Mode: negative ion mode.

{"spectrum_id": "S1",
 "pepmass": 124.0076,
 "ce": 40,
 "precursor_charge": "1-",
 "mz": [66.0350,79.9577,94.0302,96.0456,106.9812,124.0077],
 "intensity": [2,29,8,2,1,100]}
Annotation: Taurine, NCCS(=O)(=O)O or a close isomer (C2H7NO3S, [M-H]-). (p = 0.95). tR 9.3 min.
Candidates for C2H7NO3S [M-H]-, with the chance of each: Taurine, NCCS(=O)(=O)O 0.47; none of these 0.53
Peak assignments: 106.9812 = C2H3O3S- (NH3 lost); 124.0077 = precursor

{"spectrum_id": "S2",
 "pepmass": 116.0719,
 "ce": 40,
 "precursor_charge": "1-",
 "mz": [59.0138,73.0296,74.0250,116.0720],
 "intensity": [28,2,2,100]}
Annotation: Composition C5H10NO2-; not identified further. (p = 1.00). tR 9.3 min.
Peak assignments: 59.0138 = C2H3O2- (C3H7N lost); 73.0296 = C3H5O2- (C2H5N lost); 74.0250 = C2H4NO2- (C3H6 lost); 116.0720 = precursor

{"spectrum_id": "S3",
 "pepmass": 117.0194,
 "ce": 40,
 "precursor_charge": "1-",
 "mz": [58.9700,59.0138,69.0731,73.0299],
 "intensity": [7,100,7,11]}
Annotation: C4H5O4-; most likely C4H6O4 as [M-H]-. No structure assigned. (p = 0.93). tR 9.2 min.
Candidates for C4H6O4 [M-H]-, with the chance of each: 2-(hydroxymethyl)-1,4-dioxaspiro[2.2]pentan-2-ol, OCC1(O)OC12CO2 0.24; 2-(2-hydroxyoxiran-2-yl)acetic acid, O=C(O)CC1(O)CO1 0.05; 2-acetyloxyacetic acid, CC(=O)OCC(=O)O 0.04; none of these 0.67
Peak assignments: 59.0138 = C2H3O2- (C2H2O2 lost); 73.0299 = C3H5O2- (CO2 lost)

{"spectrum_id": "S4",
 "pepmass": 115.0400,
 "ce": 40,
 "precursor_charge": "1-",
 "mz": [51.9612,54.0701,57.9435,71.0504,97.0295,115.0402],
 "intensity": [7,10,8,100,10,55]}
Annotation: Composition C5H7O3-; not identified further. (p = 1.00). tR 9.3 min.
Peak assignments: 71.0504 = C4H7O- (CO2 lost); 97.0295 = C5H5O2- (H2O lost); 115.0402 = precursor

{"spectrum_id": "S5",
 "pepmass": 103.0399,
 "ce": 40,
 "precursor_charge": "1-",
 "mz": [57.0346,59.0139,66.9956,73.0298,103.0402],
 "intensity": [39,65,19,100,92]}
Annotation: Composition C4H7O3-; not identified further. (p = 1.00). tR 9.4 min.
Peak assignments: 57.0346 = C3H5O- (CH2O2 lost); 59.0139 = C2H3O2- (C2H4O lost); 73.0298 = C3H5O2- (CH2O lost); 103.0402 = precursor

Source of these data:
Organism or sample type: Mus musculus
MS platform: Thermo Q Exactive Plus Orbitrap
This injection: dose: 20 ng/mL; material: bone marrow-derived macrophages; time: 16 hours; treatment: IL-4; genotype: wild type; chromatography: HILIC; XBridge Amide (100 x 4.6mm, 3.5um)
Project: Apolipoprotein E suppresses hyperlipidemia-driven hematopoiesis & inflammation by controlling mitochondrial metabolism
